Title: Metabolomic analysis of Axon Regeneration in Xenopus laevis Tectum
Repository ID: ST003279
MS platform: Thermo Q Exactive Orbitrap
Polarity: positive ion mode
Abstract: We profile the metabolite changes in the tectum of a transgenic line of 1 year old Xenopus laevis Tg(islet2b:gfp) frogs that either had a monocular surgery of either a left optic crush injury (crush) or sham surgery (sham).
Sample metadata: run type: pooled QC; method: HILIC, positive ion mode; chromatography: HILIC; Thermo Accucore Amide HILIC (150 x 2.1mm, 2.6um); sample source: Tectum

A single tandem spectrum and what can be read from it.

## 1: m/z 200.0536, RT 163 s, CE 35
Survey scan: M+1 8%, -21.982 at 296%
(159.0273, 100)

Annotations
1 (200.0536): C7H7N5NaO+; most likely C7H7N5O as [M+Na]+. No structure assigned. Another ion of the same compound would help confirm this.
Peak formulas, by exact mass: 159.0273 = C5H4N4NaO+ (loss of C2H3N)
